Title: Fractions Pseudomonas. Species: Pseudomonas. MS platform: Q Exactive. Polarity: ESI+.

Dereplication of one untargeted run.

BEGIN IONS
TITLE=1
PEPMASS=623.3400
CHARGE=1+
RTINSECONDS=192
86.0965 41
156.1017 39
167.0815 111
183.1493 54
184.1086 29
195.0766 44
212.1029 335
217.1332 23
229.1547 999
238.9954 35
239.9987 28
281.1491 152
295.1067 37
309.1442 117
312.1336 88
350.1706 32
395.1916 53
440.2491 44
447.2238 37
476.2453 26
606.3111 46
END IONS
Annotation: Likely formula C29H46N6O9 ([M+H]+, ion C29H47N6O9+). (p = 0.97).
Assigned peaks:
  86.0965 C5H12N+
  167.0815 C8H11N2O2+
  183.1493 C10H19N2O+
  195.0766 C9H11N2O3+
  212.1029 C9H14N3O3+
  229.1547 C11H21N2O3+
  281.1491 C14H21N2O4+
  312.1336 C17H18N3O3+
  395.1916 C18H27N4O6+
  440.2491 C20H34N5O6+ loss of C9H13NO3
  606.3111 C29H44N5O9+ loss of NH3

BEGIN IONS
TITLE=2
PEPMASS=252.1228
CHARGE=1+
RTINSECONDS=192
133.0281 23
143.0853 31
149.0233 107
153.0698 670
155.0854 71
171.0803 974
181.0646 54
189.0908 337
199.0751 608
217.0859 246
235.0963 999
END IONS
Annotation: The ion is C13H18NO4+. (p = 0.99).
Assigned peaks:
  149.0233 C8H5O3+ loss of C5H13NO
  153.0698 C12H9+ loss of CH9NO4
  155.0854 C12H11+ loss of CH7NO4
  171.0803 C12H11O+ loss of CH7NO3
  181.0646 C13H9O+ loss of H9NO3
  189.0908 C12H13O2+ loss of CH5NO2
  199.0751 C13H11O2+ loss of 2 H2O + NH3
  217.0859 C13H13O3+ loss of H2O + NH3
  235.0963 C13H15O4+ loss of NH3

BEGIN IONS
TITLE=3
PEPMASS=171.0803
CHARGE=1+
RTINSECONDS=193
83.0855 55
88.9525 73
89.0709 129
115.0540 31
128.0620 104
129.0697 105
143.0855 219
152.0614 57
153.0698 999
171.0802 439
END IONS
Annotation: The ion is C12H11O+. (p = 1.00).
Assigned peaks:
  128.0620 C10H8+•
  129.0697 C10H9+ loss of C2H2O
  143.0855 C11H11+ loss of CO
  153.0698 C12H9+ loss of H2O
  171.0802 C12H11O+ precursor

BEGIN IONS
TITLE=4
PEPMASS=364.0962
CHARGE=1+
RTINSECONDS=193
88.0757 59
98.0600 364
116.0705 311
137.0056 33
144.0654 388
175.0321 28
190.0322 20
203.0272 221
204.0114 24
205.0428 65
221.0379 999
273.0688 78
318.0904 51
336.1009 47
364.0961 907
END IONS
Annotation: Ion formula probably C16H18N3O5S+. (p = 0.57).
Assigned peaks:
  88.0757 C4H10NO+
  98.0600 C5H8NO+
  116.0705 C5H10NO2+
  144.0654 C6H10NO3+
  203.0272 C10H7N2OS+ loss of C6H11NO4
  205.0428 C10H9N2OS+ loss of C6H9NO4
  221.0379 C10H9N2O2S+ loss of C6H9NO3
  273.0688 C14H13N2O2S+ loss of C2H5NO3
  318.0904 C15H16N3O3S+ loss of CH2O2
  336.1009 C15H18N3O4S+ loss of CO
  364.0961 C16H18N3O5S+ precursor

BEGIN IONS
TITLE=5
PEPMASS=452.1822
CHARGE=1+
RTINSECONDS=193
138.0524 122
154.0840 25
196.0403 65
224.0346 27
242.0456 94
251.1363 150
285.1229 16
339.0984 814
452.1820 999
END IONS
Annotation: Likely formula C19H31N3O6S ([M+Na]+, ion C19H31N3NaO6S+). (p = 0.96).
Assigned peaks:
  138.0524 C5H9NNaO2+
  196.0403 C7H11NNaO2S+
  251.1363 C11H20N2NaO3+
  339.0984 C13H20N2NaO5S+ loss of C6H11NO
  452.1820 C19H31N3NaO6S+ precursor

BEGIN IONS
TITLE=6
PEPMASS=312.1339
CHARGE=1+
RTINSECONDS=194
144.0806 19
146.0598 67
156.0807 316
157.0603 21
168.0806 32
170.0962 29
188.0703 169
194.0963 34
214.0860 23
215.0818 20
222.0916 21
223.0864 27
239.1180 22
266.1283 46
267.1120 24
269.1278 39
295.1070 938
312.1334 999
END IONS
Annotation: Likely formula C17H17N3O3 ([M+H]+, ion C17H18N3O3+). (p = 0.82).
Assigned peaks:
  146.0598 C9H8NO+ loss of C8H10N2O2
  156.0807 C11H10N+ loss of C6H8N2O3
  188.0703 C11H10NO2+ loss of C6H8N2O
  266.1283 C16H16N3O+ loss of CH2O2
  269.1278 C16H17N2O2+ loss of HNCO
  295.1070 C17H15N2O3+ loss of NH3
  312.1334 C17H18N3O3+ precursor

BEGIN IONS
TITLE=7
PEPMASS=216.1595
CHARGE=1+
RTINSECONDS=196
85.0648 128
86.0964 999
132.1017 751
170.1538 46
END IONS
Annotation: Likely formula C11H21NO3 ([M+H]+, ion C11H22NO3+). Class: Carboxylic acids and derivatives. (p = 1.00).
Possible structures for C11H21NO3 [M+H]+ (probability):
  4-methyl-2-(3-methylbutanoylamino)pentanoic acid, CC(C)CC(=O)NC(CC(C)C)C(=O)O (in silico) 0.05
  4-methyl-2-(2-methylbutanoylamino)pentanoic acid, CCC(C)C(=O)NC(CC(C)C)C(=O)O 0.05
  something else 0.90
Assigned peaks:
  85.0648 C5H9O+ loss of C6H13NO2
  86.0964 C5H12N+ loss of C6H10O3
  132.1017 C6H14NO2+ loss of C5H8O
  170.1538 C10H20NO+ loss of CH2O2

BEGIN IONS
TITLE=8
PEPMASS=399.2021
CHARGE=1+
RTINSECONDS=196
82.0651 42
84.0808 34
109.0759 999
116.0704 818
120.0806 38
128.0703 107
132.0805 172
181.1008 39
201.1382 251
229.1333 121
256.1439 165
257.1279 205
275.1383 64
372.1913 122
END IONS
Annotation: Likely formula C21H26N4O4 ([M+H]+, ion C21H27N4O4+). (p = 0.99).
Possible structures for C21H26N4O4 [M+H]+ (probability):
  N#CCN1CCCC1C(=O)NC(Cc1ccccc1)C(=O)N1CCCC1C(=O)O (in silico) 0.17
  something else 0.83
Assigned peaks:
  82.0651 C5H8N+
  109.0759 C6H9N2+
  116.0704 C5H10NO2+
  128.0703 C6H10NO2+
  132.0805 C9H10N+
  201.1382 C13H17N2+ loss of C8H10N2O4
  229.1333 C14H17N2O+ loss of C7H10N2O3
  256.1439 C15H18N3O+ loss of C6H9NO3
  257.1279 C15H17N2O2+ loss of C6H10N2O2
  275.1383 C15H19N2O3+ loss of C6H8N2O
  372.1913 C20H26N3O4+ loss of HCN

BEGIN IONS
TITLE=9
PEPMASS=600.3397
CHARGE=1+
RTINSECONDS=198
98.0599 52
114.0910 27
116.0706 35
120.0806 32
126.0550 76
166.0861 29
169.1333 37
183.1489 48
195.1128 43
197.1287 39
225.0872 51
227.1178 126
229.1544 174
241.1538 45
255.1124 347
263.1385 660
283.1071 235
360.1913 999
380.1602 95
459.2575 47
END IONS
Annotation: Likely formula C31H45N5O7 ([M+H]+, ion C31H46N5O7+). Class: Polypeptides. (p = 0.93).
Assigned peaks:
  98.0599 C5H8NO+
  126.0550 C6H8NO2+
  183.1489 C10H19N2O+
  195.1128 C10H15N2O2+
  225.0872 C10H13N2O4+
  227.1178 C14H15N2O+
  229.1544 C11H21N2O3+
  241.1538 C12H21N2O3+
  255.1124 C15H15N2O2+
  263.1385 C14H19N2O3+
  283.1071 C16H15N2O3+
  360.1913 C19H26N3O4+
  380.1602 C21H22N3O4+
  459.2575 C24H35N4O5+ loss of C7H11NO2

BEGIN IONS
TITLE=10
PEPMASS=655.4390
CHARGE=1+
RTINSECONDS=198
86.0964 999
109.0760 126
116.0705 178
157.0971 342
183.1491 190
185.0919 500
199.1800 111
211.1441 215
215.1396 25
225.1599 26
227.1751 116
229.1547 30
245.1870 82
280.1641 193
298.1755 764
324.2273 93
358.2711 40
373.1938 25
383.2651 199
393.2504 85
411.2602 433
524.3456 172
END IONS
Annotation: Likely formula C32H58N6O8 ([M+H]+, ion C32H59N6O8+). (p = 0.99).
Assigned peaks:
  86.0964 C5H12N+
  109.0760 C6H9N2+
  116.0705 C5H10NO2+
  157.0971 C7H13N2O2+
  183.1491 C10H19N2O+
  185.0919 C8H13N2O3+
  199.1800 C11H23N2O+
  211.1441 C11H19N2O2+
  227.1751 C12H23N2O2+
  245.1870 C12H25N2O3+
  298.1755 C14H24N3O4+
  324.2273 C17H30N3O3+
  393.2504 C20H33N4O4+
  411.2602 C20H35N4O5+

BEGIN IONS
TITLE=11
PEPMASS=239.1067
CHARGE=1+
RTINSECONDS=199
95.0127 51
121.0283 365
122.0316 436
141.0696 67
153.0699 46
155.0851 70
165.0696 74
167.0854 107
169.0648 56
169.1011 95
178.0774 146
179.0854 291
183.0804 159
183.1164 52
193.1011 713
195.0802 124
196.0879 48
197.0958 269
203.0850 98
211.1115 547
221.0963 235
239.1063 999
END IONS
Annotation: The ion is C16H15O2+. (p = 1.00).
Assigned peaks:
  95.0127 C5H3O2+ loss of C11H12
  121.0283 C7H5O2+ loss of C9H10
  141.0696 C11H9+ loss of C5H6O2
  153.0699 C12H9+ loss of C4H6O2
  155.0851 C12H11+ loss of C4H4O2
  165.0696 C13H9+ loss of C3H6O2
  167.0854 C13H11+ loss of C3H4O2
  169.0648 C12H9O+ loss of C4H6O
  169.1011 C13H13+ loss of C3H2O2
  178.0774 C14H10+•
  179.0854 C14H11+ loss of C2H4O2
  183.0804 C13H11O+ loss of C3H4O
  183.1164 C14H15+ loss of C2O2
  193.1011 C15H13+ loss of CH2O2
  195.0802 C14H11O+ loss of C2H4O
  197.0958 C14H13O+ loss of C2H2O
  203.0850 C16H11+ loss of 2 H2O
  211.1115 C15H15O+ loss of CO
  221.0963 C16H13O+ loss of H2O
  239.1063 C16H15O2+ precursor

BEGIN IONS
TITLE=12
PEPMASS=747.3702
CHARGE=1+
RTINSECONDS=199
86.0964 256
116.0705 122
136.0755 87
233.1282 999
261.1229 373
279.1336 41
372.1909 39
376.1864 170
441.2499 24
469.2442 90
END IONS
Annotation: Likely formula C39H50N6O9 ([M+H]+, ion C39H51N6O9+). Class: Polypeptides. (p = 0.97).
Possible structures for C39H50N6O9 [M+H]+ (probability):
  CC(C)CC(NC(=O)C(Cc1ccccc1)NC(=O)C1CCC(=O)N1)C(=O)N1CCCC1C(=O)NC(Cc1ccc(O)cc1)C(=O)N1CCCC1C(=O)O (in silico) 0.18
  something else 0.82
Assigned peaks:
  86.0964 C5H12N+
  116.0705 C5H10NO2+
  136.0755 C8H10NO+
  233.1282 C13H17N2O2+
  261.1229 C14H17N2O3+
  376.1864 C19H26N3O5+
